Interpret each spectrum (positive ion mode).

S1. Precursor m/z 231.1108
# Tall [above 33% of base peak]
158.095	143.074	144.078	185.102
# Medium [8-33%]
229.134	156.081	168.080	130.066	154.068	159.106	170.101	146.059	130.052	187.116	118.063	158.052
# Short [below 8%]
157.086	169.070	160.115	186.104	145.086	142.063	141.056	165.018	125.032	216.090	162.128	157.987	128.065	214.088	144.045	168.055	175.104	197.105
The ion is C13H15N2O2+. Confidence 0.91. Eluted at 1.7 min.
Candidates for C13H14N2O2 [M+H]+, with the chance of each: Tetrahydroharman-3-carboxylic acid, CC1NC(C(=O)O)Cc2c1[nH]c1ccccc21, p=37% | CC1(C(=O)O)NCCc2c1[nH]c1ccccc21, p=3% | other, p=60%
Assigned peaks: m/z 130.066 C9H8N+ | m/z 142.063 C10H8N+ (loss of C3H7NO2) | m/z 144.045 C9H6NO+ (loss of C4H9NO) | m/z 146.059 C9H8NO+ (loss of C4H7NO) | m/z 156.081 C11H10N+ (loss of C2H5NO2) | m/z 158.095 C11H12N+ (loss of C2H3NO2) | m/z 168.080 C12H10N+ (loss of CH5NO2)

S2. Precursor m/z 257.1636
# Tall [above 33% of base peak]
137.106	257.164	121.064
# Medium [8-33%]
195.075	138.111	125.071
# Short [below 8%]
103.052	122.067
The ion is C16H21N2O+. Confidence 1.00. Eluted at 2.6 min.
Assigned peaks: m/z 103.052 C8H7+ | m/z 121.064 C8H9O+ | m/z 125.071 C6H9N2O+ | m/z 137.106 C8H13N2+ | m/z 257.164 C16H21N2O+ precursor

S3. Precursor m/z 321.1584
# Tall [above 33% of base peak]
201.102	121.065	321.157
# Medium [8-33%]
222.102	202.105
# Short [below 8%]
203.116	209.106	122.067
C20H21N2O2+; most likely C20H20N2O2 as [M+H]+. No structure assigned. Confidence 0.90. Eluted at 3.1 min.
Assigned peaks: m/z 121.065 C8H9O+ | m/z 201.102 C12H13N2O+ | m/z 203.116 C12H15N2O+ | m/z 209.106 C14H13N2+ | m/z 321.157 C20H21N2O2+ precursor

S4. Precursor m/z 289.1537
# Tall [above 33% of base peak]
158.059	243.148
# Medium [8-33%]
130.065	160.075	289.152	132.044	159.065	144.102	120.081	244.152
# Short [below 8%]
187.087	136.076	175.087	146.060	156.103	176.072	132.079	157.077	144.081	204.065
C16H21N2O3+; most likely C16H20N2O3 as [M+H]+. No structure assigned. Class: Carboxylic acids and derivatives. Confidence 0.78. Eluted at 3.1 min.
Assigned peaks: m/z 120.081 C8H10N+ | m/z 130.065 C9H8N+ | m/z 132.044 C8H6NO+ | m/z 132.079 C9H10N+ | m/z 136.076 C8H10NO+ | m/z 144.081 C10H10N+ | m/z 144.102 C7H14NO2+ | m/z 146.060 C9H8NO+ | m/z 156.103 C8H14NO2+ | m/z 158.059 C10H8NO+ | m/z 160.075 C10H10NO+ | m/z 175.087 C10H11N2O+ | m/z 187.087 C11H11N2O+ | m/z 204.065 C11H10NO3+ (loss of C5H11N) | m/z 243.148 C15H19N2O+ (loss of CH2O2) | m/z 289.152 C16H21N2O3+ precursor

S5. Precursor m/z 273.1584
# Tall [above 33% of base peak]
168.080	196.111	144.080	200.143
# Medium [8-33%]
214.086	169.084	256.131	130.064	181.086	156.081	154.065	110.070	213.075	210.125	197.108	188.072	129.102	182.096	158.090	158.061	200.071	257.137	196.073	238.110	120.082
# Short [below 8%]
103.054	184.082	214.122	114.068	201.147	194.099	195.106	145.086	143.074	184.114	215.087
C16H21N2O2+; most likely C16H20N2O2 as [M+H]+. No structure assigned. Confidence 0.95. Eluted at 3.3 min.
Candidates for C16H20N2O2 [M+H]+, with the chance of each: CC(C)CC1NC(C(=O)O)Cc2c1[nH]c1ccccc21, p=25% | CCCCC1NC(C(=O)O)Cc2c1[nH]c1ccccc21, p=6% | CC(C)=CCc1[nH]c2ccccc2c1CC(N)C(=O)O, p=4% | other, p=65%
Assigned peaks: m/z 103.054 C8H7+ | m/z 120.082 C8H10N+ | m/z 129.102 C6H13N2O+ | m/z 130.064 C9H8N+ | m/z 144.080 C10H10N+ | m/z 154.065 C11H8N+ | m/z 156.081 C11H10N+ | m/z 168.080 C12H10N+ | m/z 182.096 C13H12N+ (loss of C3H9NO2) | m/z 196.111 C14H14N+ (loss of C2H7NO2) | m/z 197.108 C13H13N2+ (loss of C3H8O2) | m/z 200.071 C12H10NO2+ (loss of C4H11N) | m/z 200.143 C14H18N+ (loss of C2H3NO2) | m/z 214.086 C13H12NO2+ (loss of C3H9N) | m/z 214.122 C14H16NO+ (loss of C2H5NO) | m/z 256.131 C16H18NO2+ (loss of NH3)

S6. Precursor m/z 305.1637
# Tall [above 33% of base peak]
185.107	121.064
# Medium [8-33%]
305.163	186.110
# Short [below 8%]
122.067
Ion C20H21N2O+; neutral C20H20N2O, RDBE 12; structure open. Eluted at 3.5 min.
Assigned peaks: m/z 121.064 C8H9O+ | m/z 185.107 C12H13N2+ | m/z 305.163 C20H21N2O+ precursor

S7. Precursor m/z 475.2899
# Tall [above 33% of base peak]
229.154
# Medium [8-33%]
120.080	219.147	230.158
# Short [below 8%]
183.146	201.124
C25H39N4O5+; most likely C25H38N4O5 as [M+H]+. No structure assigned. Confidence 0.95. Eluted at 3.6 min.
Candidates for C25H38N4O5 [M+H]+, with the chance of each: CCC(C)C(NC(=O)C1CCCN1C(=O)C(Cc1ccccc1)NC(=O)C(N)C(C)C)C(=O)O (in silico), p=12% | CC(C)CC(NC(=O)C1CCCN1C(=O)C(Cc1ccccc1)NC(=O)C(N)C(C)C)C(=O)O (in silico), p=5% | other, p=83%
Assigned peaks: m/z 120.080 C8H10N+ | m/z 219.147 C13H19N2O+ | m/z 229.154 C11H21N2O3+

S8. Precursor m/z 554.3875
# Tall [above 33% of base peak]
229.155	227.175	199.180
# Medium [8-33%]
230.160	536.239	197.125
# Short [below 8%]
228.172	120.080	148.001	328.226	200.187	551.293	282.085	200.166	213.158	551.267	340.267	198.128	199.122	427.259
C28H52N5O6+; most likely C28H51N5O6 as [M+H]+. No structure assigned. Confidence 0.92. Eluted at 3.9 min.
Assigned peaks: m/z 120.080 C8H10N+ | m/z 197.125 C5H17N4O4+ | m/z 198.128 C14H16N+ | m/z 199.122 C13H15N2+ | m/z 199.180 C11H23N2O+ | m/z 213.158 C11H21N2O2+ | m/z 227.175 C12H23N2O2+ | m/z 228.172 C16H22N+ | m/z 229.155 C11H21N2O3+ | m/z 282.085 C15H12N3O3+ | m/z 340.267 C17H34N5O2+

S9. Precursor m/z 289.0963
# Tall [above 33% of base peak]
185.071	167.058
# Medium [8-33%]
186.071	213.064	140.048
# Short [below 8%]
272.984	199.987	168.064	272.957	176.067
C18H13N2O2+; most likely C18H12N2O2 as [M+H]+. No structure assigned. Confidence 0.93. Eluted at 4.7 min.
Candidates for C18H12N2O2 [M+H]+, with the chance of each: Eudistomin y1, O=C(c1ccc(O)cc1)c1nccc2c1[nH]c1ccccc12, p=53% | other, p=47%
Assigned peaks: m/z 140.048 C10H6N+ | m/z 167.058 C11H7N2+ | m/z 185.071 C11H9N2O+ | m/z 213.064 C12H9N2O2+ (loss of C6H4)

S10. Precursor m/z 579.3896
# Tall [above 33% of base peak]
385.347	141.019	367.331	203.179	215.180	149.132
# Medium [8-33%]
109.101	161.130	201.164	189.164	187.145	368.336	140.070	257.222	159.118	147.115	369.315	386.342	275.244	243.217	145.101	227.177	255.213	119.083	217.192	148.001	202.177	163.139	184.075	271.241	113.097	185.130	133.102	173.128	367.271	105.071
The ion is C33H55O8+. Confidence 0.91. Eluted at 5.7 min.
Assigned peaks: m/z 105.071 C8H9+ | m/z 109.101 C8H13+ | m/z 113.097 C7H13O+ | m/z 145.101 C11H13+ | m/z 147.115 C11H15+ | m/z 149.132 C11H17+ | m/z 159.118 C12H15+ | m/z 189.164 C14H21+ | m/z 201.164 C15H21+ | m/z 203.179 C15H23+ | m/z 215.180 C16H23+ | m/z 217.192 C16H25+ | m/z 227.177 C17H23+ | m/z 271.241 C20H31+ | m/z 367.271 C18H39O7+ | m/z 367.331 C27H43+ | m/z 369.315 C26H41O+ | m/z 385.347 C27H45O+

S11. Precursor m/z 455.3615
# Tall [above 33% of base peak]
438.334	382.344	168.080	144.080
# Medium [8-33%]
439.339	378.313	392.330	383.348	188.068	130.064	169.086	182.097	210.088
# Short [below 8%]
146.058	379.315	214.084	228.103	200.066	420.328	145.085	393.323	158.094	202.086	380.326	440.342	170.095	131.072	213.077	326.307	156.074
The ion is C29H47N2O2+. Confidence 0.99. Eluted at 6.8 min.
Assigned peaks: m/z 130.064 C9H8N+ | m/z 144.080 C10H10N+ | m/z 146.058 C9H8NO+ | m/z 168.080 C12H10N+ | m/z 170.095 C12H12N+ | m/z 182.097 C13H12N+ | m/z 188.068 C11H10NO2+ | m/z 202.086 C12H12NO2+ | m/z 214.084 C13H12NO2+ | m/z 326.307 C20H40NO2+ | m/z 378.313 C27H40N+ (loss of C2H7NO2) | m/z 380.326 C27H42N+ (loss of C2H5NO2) | m/z 382.344 C27H44N+ (loss of C2H3NO2) | m/z 392.330 C28H42N+ (loss of CH5NO2) | m/z 393.323 C27H41N2+ (loss of C2H6O2) | m/z 420.328 C29H42NO+ (loss of H2O + NH3) | m/z 438.334 C29H44NO2+ (loss of NH3)

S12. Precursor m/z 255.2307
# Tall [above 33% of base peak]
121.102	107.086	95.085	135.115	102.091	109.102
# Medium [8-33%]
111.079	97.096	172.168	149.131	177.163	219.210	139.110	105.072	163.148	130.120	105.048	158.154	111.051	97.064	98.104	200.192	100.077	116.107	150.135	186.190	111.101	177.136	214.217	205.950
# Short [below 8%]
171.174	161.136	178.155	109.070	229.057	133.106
The ion is C16H31O2+. Confidence 0.98. Eluted at 7.0 min.
Assigned peaks: m/z 95.085 C7H11+ | m/z 97.064 C6H9O+ | m/z 107.086 C8H11+ | m/z 109.102 C8H13+ | m/z 111.079 C7H11O+ | m/z 121.102 C9H13+ | m/z 135.115 C10H15+ | m/z 139.110 C9H15O+ | m/z 171.174 C11H23O+ (loss of C5H8O) | m/z 177.163 C13H21+ (loss of C3H10O2) | m/z 219.210 C16H27+ (loss of 2 H2O)

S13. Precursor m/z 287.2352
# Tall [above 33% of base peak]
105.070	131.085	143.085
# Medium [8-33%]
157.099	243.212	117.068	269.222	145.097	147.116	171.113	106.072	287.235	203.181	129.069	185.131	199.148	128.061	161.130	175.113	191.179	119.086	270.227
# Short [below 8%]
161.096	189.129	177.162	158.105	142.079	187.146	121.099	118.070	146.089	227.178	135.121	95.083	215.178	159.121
The ion is C20H31O+. Confidence 1.00. Eluted at 7.2 min.
Assigned peaks: m/z 105.070 C8H9+ | m/z 117.068 C9H9+ | m/z 119.086 C9H11+ | m/z 129.069 C10H9+ | m/z 131.085 C10H11+ | m/z 143.085 C11H11+ | m/z 147.116 C11H15+ | m/z 161.096 C11H13O+ | m/z 161.130 C12H17+ | m/z 177.162 C13H21+ | m/z 185.131 C14H17+ | m/z 187.146 C14H19+ | m/z 191.179 C14H23+ (loss of C6H8O) | m/z 199.148 C15H19+ (loss of C5H12O) | m/z 215.178 C16H23+ (loss of C4H8O) | m/z 227.178 C17H23+ (loss of C3H8O) | m/z 287.235 C20H31O+ precursor

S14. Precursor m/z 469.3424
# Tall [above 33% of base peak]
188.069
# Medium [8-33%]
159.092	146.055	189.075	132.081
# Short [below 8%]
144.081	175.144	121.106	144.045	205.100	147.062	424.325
C29H45N2O3+; most likely C29H44N2O3 as [M+H]+. No structure assigned. Confidence 0.96. Eluted at 7.4 min.
Assigned peaks: m/z 132.081 C9H10N+ | m/z 144.081 C10H10N+ | m/z 159.092 C10H11N2+ | m/z 175.144 C8H19N2O2+ | m/z 188.069 C11H10NO2+ | m/z 205.100 C16H13+

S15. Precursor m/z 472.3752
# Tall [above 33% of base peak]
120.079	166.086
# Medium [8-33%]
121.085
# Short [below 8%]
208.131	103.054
The ion is C30H50NO3+. Confidence 0.99. Eluted at 8.3 min.
Assigned peaks: m/z 103.054 C8H7+ | m/z 120.079 C8H10N+ | m/z 166.086 C9H12NO2+ | m/z 208.131 C12H18NO2+

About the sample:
Source given for the study: animalia
Instrument: maXis
Preparation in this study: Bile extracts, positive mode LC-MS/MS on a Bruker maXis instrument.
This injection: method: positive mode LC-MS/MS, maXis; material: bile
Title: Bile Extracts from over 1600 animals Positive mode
Tags: Bile Acids, Animals, Bile Salts
Accession: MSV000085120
